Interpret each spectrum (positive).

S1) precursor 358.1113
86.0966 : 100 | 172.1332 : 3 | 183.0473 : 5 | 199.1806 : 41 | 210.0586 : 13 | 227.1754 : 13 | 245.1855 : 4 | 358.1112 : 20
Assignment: Not annotated. It comes off at 185 s.

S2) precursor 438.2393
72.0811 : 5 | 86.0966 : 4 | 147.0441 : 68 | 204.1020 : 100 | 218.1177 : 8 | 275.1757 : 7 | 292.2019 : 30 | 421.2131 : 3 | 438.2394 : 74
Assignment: Level 3: C25H31N3O4 | [M+H]+ | Dicoumaroyl Spermidine or isomer | O=C(C=Cc1ccc(O)cc1)NCCCCNCCCNC(=O)C=Cc1ccc(O)cc1. (Benzenoids / Benzene and substituted derivatives). It comes off at 186 s.
Fragment ions: m/z 72.0811 C4H10N+ | m/z 147.0441 C9H7O2+ | m/z 204.1020 C12H14NO2+ | m/z 275.1757 C16H23N2O2+ | m/z 292.2019 C16H26N3O2+ | m/z 421.2131 C25H29N2O4+ | m/z 438.2394 C25H32N3O4+ (precursor)

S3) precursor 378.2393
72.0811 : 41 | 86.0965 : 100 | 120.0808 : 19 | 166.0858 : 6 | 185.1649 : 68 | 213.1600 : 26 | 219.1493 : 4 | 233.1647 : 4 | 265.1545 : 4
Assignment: C20H32N3O4+; most likely C20H31N3O4 as [M+H]+. No structure assigned. Likely class: Polypeptides. Estimated probability 1.00. It comes off at 186 s.
Fragment ions: m/z 72.0811 C4H10N+ | m/z 86.0965 C5H12N+ | m/z 120.0808 C8H10N+ | m/z 166.0858 C9H12NO2+ | m/z 185.1649 C10H21N2O+ | m/z 213.1600 C11H21N2O2+ | m/z 265.1545 C14H21N2O3+
Ranked candidates for C20H31N3O4 [M+H]+: 0.44 Ile-Val-Phe, CCC(C)C(N)C(=O)NC(C(=O)NC(Cc1ccccc1)C(=O)O)C(C)C | 0.04 Leu-Val-Phe, CC(C)CC(N)C(=O)NC(C(=O)NC(Cc1ccccc1)C(=O)O)C(C)C | 0.03 Val-Ile-Phe, CCC(C)C(NC(=O)C(N)C(C)C)C(=O)NC(Cc1ccccc1)C(=O)O | 0.49 not listed

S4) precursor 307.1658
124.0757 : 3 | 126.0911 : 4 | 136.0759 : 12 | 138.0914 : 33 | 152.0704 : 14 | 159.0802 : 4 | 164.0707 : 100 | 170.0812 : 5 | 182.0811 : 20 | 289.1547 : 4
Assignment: Ion formula C16H23N2O4+; adduct and structure open. Estimated probability 0.99. It comes off at 188 s.
Fragment ions: m/z 136.0759 C8H10NO+ | m/z 138.0914 C8H12NO+ | m/z 152.0704 C8H10NO2+ | m/z 164.0707 C9H10NO2+ | m/z 170.0812 C8H12NO3+ | m/z 182.0811 C9H12NO3+

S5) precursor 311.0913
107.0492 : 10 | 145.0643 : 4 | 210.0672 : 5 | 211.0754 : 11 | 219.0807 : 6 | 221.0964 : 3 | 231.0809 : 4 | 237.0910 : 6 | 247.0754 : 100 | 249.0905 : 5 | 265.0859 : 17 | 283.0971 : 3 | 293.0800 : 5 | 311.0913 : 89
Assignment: Ion formula C18H15O5+; adduct and structure open. Estimated probability 1.00. It comes off at 193 s.
Fragment ions: m/z 107.0492 C7H7O+ | m/z 145.0643 C10H9O+ | m/z 211.0754 C14H11O2+ | m/z 219.0807 C16H11O+ | m/z 237.0910 C16H13O2+ | m/z 247.0754 C17H11O2+ | m/z 249.0905 C17H13O2+ | m/z 265.0859 C17H13O3+ | m/z 293.0800 C18H13O4+ | m/z 311.0913 C18H15O5+ (precursor)

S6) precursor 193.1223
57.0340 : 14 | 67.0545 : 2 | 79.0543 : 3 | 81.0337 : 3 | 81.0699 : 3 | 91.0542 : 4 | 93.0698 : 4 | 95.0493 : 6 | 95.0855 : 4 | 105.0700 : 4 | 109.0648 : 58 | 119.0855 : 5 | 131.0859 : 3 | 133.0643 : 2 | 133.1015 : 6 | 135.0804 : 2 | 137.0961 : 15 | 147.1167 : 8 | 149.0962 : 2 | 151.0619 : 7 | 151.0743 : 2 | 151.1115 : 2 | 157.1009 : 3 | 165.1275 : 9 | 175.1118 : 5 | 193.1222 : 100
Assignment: Ion formula C12H17O2+; adduct and structure open. Estimated probability 1.00. It comes off at 193 s.
Fragment ions: m/z 57.0340 C3H5O+ | m/z 67.0545 C5H7+ | m/z 79.0543 C6H7+ | m/z 81.0337 C5H5O+ | m/z 81.0699 C6H9+ | m/z 91.0542 C7H7+ | m/z 93.0698 C7H9+ | m/z 95.0493 C6H7O+ | m/z 95.0855 C7H11+ | m/z 105.0700 C8H9+ | m/z 109.0648 C7H9O+ | m/z 119.0855 C9H11+ | m/z 137.0961 C9H13O+ | m/z 151.1115 C10H15O+ | m/z 157.1009 C12H13+ | m/z 165.1275 C11H17O+ | m/z 175.1118 C12H15O+ | m/z 193.1222 C12H17O2+ (precursor)

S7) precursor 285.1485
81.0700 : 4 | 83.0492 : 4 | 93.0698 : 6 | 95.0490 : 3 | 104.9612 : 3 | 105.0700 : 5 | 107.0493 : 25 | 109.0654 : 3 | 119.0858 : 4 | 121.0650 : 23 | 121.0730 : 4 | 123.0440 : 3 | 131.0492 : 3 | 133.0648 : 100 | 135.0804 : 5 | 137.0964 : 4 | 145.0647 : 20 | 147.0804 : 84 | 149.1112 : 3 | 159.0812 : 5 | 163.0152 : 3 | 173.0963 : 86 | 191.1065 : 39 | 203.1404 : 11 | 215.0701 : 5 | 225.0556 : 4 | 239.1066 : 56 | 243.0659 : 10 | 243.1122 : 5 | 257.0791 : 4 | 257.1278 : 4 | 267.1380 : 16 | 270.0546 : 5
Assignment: Ion formula C18H21O3+; adduct and structure open. Estimated probability 1.00. It comes off at 194 s.
Fragment ions: m/z 81.0700 C6H9+ | m/z 93.0698 C7H9+ | m/z 105.0700 C8H9+ | m/z 107.0493 C7H7O+ | m/z 121.0650 C8H9O+ | m/z 133.0648 C9H9O+ | m/z 135.0804 C9H11O+ | m/z 137.0964 C9H13O+ | m/z 145.0647 C10H9O+ | m/z 147.0804 C10H11O+ | m/z 159.0812 C11H11O+ | m/z 173.0963 C12H13O+ | m/z 191.1065 C12H15O2+ | m/z 215.0701 C13H11O3+ | m/z 239.1066 C16H15O2+ | m/z 267.1380 C18H19O2+

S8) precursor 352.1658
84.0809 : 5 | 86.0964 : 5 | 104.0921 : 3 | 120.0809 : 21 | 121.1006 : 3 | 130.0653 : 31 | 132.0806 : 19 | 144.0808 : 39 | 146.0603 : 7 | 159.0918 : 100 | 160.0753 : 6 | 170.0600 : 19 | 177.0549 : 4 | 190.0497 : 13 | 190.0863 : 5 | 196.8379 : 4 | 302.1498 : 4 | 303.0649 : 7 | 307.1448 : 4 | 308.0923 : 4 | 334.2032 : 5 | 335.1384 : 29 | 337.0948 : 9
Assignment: Putatively Trp-Phe (C20H21N3O3, [M+H]+): NC(Cc1c[nH]c2ccccc12)C(=O)NC(Cc1ccccc1)C(=O)O. Class: Organic acids and derivatives > Carboxylic acids and derivatives. It comes off at 195 s.
Fragment ions: m/z 120.0809 C8H10N+ phenylalanine immonium | m/z 130.0653 C9H8N+ indolylmethyl (quinolinium) | m/z 132.0806 C9H10N+ (*Cc1c[nH]c2ccccc12) | m/z 144.0808 C10H10N+ | m/z 146.0603 C9H8NO+ | m/z 159.0918 C10H11N2+ tryptophan immonium | m/z 160.0753 C10H10NO+ | m/z 170.0600 C11H8NO+ | m/z 307.1448 C19H19N2O2+ | m/z 335.1384 C20H19N2O3+

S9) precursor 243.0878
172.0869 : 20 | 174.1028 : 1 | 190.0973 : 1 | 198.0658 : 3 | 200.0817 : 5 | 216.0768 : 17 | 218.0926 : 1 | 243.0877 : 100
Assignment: [M+H]+, C12H10N4O2, Cc1cc2nc3[nH]c(=O)[nH]c(=O)c3nc2cc1C, lumichrome [level 2]. It comes off at 195 s.
Fragment ions: m/z 172.0869 C10H10N3+ | m/z 198.0658 C11H8N3O+ | m/z 200.0817 C11H10N3O+ | m/z 216.0768 C11H10N3O2+ | m/z 243.0877 C12H11N4O2+ (precursor)

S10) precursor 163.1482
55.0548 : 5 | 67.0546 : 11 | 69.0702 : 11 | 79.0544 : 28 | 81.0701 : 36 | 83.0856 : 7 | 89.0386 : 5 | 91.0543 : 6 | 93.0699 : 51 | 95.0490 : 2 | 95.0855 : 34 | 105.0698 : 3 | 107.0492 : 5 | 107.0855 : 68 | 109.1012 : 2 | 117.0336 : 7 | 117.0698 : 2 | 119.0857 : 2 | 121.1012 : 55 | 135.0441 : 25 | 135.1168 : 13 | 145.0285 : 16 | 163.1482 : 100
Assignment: Ion formula C12H19+; adduct and structure open. Estimated probability 1.00. It comes off at 196 s.
Fragment ions: m/z 55.0548 C4H7+ | m/z 67.0546 C5H7+ | m/z 69.0702 C5H9+ | m/z 79.0544 C6H7+ | m/z 81.0701 C6H9+ | m/z 83.0856 C6H11+ | m/z 91.0543 C7H7+ | m/z 93.0699 C7H9+ | m/z 95.0855 C7H11+ | m/z 105.0698 C8H9+ | m/z 107.0855 C8H11+ | m/z 163.1482 C12H19+ (precursor)

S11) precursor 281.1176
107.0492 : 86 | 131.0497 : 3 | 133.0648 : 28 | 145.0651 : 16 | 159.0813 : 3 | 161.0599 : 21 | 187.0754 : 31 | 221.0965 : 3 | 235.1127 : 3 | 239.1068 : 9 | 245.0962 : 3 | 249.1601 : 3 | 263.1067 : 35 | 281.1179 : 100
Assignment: Ion formula C18H17O3+; adduct and structure open. Estimated probability 1.00. It comes off at 199 s.
Fragment ions: m/z 107.0492 C7H7O+ | m/z 133.0648 C9H9O+ | m/z 145.0651 C10H9O+ | m/z 161.0599 C10H9O2+ | m/z 187.0754 C12H11O2+ | m/z 239.1068 C16H15O2+ | m/z 263.1067 C18H15O2+ | m/z 281.1179 C18H17O3+ (precursor)

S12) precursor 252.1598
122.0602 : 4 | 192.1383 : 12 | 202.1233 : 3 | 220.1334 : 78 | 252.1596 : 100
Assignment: C14H22NO3+; most likely C14H21NO3 as [M+H]+. No structure assigned. Estimated probability 0.99. It comes off at 199 s.
Fragment ions: m/z 122.0602 C7H8NO+ | m/z 192.1383 C12H18NO+ | m/z 220.1334 C13H18NO2+ | m/z 252.1596 C14H22NO3+ (precursor)
Ranked candidates for C14H21NO3 [M+H]+: 0.10 COC(=O)CCCCCCCc1ccc(O)cn1 (in silico) | 0.90 not listed

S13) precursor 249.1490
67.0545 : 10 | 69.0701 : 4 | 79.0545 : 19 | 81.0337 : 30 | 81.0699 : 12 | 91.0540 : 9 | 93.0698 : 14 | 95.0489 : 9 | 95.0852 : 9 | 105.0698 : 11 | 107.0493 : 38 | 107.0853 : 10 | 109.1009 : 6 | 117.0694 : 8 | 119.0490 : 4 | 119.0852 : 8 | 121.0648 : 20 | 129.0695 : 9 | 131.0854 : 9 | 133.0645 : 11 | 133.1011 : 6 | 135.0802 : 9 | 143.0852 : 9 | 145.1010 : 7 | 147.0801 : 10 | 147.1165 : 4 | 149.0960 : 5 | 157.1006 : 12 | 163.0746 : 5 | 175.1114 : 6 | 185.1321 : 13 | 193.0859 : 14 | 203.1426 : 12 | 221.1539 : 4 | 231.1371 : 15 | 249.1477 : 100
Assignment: Ion formula C15H21O3+; adduct and structure open. Estimated probability 1.00. It comes off at 200 s.
Fragment ions: m/z 67.0545 C5H7+ | m/z 69.0701 C5H9+ | m/z 79.0545 C6H7+ | m/z 81.0337 C5H5O+ | m/z 81.0699 C6H9+ | m/z 91.0540 C7H7+ | m/z 93.0698 C7H9+ | m/z 95.0489 C6H7O+ | m/z 95.0852 C7H11+ | m/z 105.0698 C8H9+ | m/z 107.0493 C7H7O+ | m/z 107.0853 C8H11+ | m/z 109.1009 C8H13+ | m/z 117.0694 C9H9+ | m/z 119.0490 C8H7O+ | m/z 119.0852 C9H11+ | m/z 121.0648 C8H9O+ | m/z 129.0695 C10H9+ | m/z 133.0645 C9H9O+ | m/z 135.0802 C9H11O+ | m/z 143.0852 C11H11+ | m/z 147.0801 C10H11O+ | m/z 149.0960 C10H13O+ | m/z 157.1006 C12H13+ | m/z 163.0746 C10H11O2+ | m/z 175.1114 C12H15O+ | m/z 185.1321 C14H17+ | m/z 193.0859 C11H13O3+ | m/z 203.1426 C14H19O+ | m/z 221.1539 C14H21O2+ | m/z 231.1371 C15H19O2+ | m/z 249.1477 C15H21O3+ (precursor)

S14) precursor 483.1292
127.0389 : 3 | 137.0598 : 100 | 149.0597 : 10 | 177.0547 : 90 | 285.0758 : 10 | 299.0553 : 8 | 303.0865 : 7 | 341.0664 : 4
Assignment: C25H23O10+; most likely C25H22O10 as [M+H]+. No structure assigned. Estimated probability 0.96. It comes off at 200 s.
Fragment ions: m/z 137.0598 C8H9O2+ | m/z 149.0597 C9H9O2+ | m/z 177.0547 C10H9O3+ | m/z 285.0758 C16H13O5+ | m/z 299.0553 C16H11O6+ | m/z 303.0865 C16H15O6+ | m/z 341.0664 C18H13O7+

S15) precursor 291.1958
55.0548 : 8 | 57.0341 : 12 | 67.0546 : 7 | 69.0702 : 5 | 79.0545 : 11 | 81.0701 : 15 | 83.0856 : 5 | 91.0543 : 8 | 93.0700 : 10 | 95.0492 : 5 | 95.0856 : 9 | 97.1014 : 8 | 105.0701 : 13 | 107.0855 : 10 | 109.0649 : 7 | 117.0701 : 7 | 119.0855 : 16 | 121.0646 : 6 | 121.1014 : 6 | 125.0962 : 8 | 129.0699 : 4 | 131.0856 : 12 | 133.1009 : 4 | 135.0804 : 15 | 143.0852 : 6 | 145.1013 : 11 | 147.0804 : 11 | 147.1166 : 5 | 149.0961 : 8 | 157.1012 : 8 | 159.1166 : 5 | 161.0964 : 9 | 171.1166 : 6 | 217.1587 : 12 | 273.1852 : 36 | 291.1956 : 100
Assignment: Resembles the [M+H-2H2O]+ spectrum of FA 18:2;O3 (m/z 293.2111); the precursor differs by -H2. 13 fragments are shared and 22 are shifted. That gives C18H27O3+. The scaffold is a hypothesis. It comes off at 204 s.
Fragment ions: m/z 55.0548 C4H7+ | m/z 67.0546 C5H7+ | m/z 69.0702 C5H9+ | m/z 79.0545 C6H7+ | m/z 81.0701 C6H9+ | m/z 83.0856 C6H11+ | m/z 91.0543 C7H7+ | m/z 93.0700 C7H9+ | m/z 95.0492 C6H7O+ | m/z 95.0856 C7H11+ | m/z 97.1014 C7H13+ | m/z 105.0701 C8H9+ | m/z 107.0855 C8H11+ | m/z 109.0649 C7H9O+ | m/z 117.0701 C9H9+ | m/z 119.0855 C9H11+ | m/z 121.0646 C8H9O+ | m/z 125.0962 C8H13O+ | m/z 129.0699 C10H9+ | m/z 135.0804 C9H11O+ | m/z 143.0852 C11H11+ | m/z 147.0804 C10H11O+ | m/z 149.0961 C10H13O+ | m/z 157.1012 C12H13+ | m/z 159.1166 C12H15+ | m/z 161.0964 C11H13O+ | m/z 171.1166 C13H15+ | m/z 273.1852 C18H25O2+ | m/z 291.1956 C18H27O3+ (precursor)

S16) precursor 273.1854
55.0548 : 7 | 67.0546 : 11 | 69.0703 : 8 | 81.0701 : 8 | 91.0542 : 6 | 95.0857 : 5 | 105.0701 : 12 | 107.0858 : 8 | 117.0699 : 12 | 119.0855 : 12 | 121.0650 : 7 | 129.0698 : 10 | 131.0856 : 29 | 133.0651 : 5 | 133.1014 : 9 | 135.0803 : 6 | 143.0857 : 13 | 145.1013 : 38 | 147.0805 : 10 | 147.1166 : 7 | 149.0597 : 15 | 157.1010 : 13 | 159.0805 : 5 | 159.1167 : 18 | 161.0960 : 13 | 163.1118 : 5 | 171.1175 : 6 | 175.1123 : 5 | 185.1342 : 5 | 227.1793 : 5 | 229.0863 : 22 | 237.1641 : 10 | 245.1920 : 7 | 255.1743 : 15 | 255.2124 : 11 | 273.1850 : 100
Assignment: Ion formula C18H25O2+; adduct and structure open. Estimated probability 0.99. Possibly an in-source product of S15. It comes off at 205 s.
Fragment ions: m/z 55.0548 C4H7+ | m/z 67.0546 C5H7+ | m/z 69.0703 C5H9+ | m/z 81.0701 C6H9+ | m/z 91.0542 C7H7+ | m/z 95.0857 C7H11+ | m/z 105.0701 C8H9+ | m/z 107.0858 C8H11+ | m/z 117.0699 C9H9+ | m/z 119.0855 C9H11+ | m/z 121.0650 C8H9O+ | m/z 129.0698 C10H9+ | m/z 133.0651 C9H9O+ | m/z 135.0803 C9H11O+ | m/z 143.0857 C11H11+ | m/z 147.0805 C10H11O+ | m/z 149.0597 C9H9O2+ | m/z 157.1010 C12H13+ | m/z 159.0805 C11H11O+ | m/z 159.1167 C12H15+ | m/z 161.0960 C11H13O+ | m/z 163.1118 C11H15O+ | m/z 171.1175 C13H15+ | m/z 175.1123 C12H15O+ | m/z 227.1793 C17H23+ | m/z 237.1641 C18H21+ | m/z 255.1743 C18H23O+ | m/z 273.1850 C18H25O2+ (precursor)

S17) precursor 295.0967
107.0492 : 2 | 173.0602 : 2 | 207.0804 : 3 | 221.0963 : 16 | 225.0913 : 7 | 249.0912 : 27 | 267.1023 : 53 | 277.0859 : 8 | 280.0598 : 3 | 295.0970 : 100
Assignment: Ion formula C18H15O4+; adduct and structure open. Estimated probability 1.00. It comes off at 206 s.
Fragment ions: m/z 107.0492 C7H7O+ | m/z 207.0804 C15H11O+ | m/z 221.0963 C16H13O+ | m/z 225.0913 C15H13O2+ | m/z 249.0912 C17H13O2+ | m/z 267.1023 C17H15O3+ | m/z 277.0859 C18H13O3+ | m/z 295.0970 C18H15O4+ (precursor)

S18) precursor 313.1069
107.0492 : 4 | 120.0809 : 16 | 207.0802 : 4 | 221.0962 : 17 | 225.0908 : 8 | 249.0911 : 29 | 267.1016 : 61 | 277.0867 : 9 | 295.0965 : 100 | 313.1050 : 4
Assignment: Formula only (level 4): ion C18H17O5+; adduct uncertain. It comes off at 207 s.
Fragment ions: m/z 107.0492 C7H7O+ | m/z 207.0802 C15H11O+ | m/z 221.0962 C16H13O+ | m/z 225.0908 C15H13O2+ | m/z 249.0911 C17H13O2+ | m/z 267.1016 C17H15O3+ | m/z 277.0867 C18H13O3+ | m/z 295.0965 C18H15O4+ | m/z 313.1050 C18H17O5+ (precursor)

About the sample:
Source given for the study: environmental samples
Instrument: Q Exactive
Sample: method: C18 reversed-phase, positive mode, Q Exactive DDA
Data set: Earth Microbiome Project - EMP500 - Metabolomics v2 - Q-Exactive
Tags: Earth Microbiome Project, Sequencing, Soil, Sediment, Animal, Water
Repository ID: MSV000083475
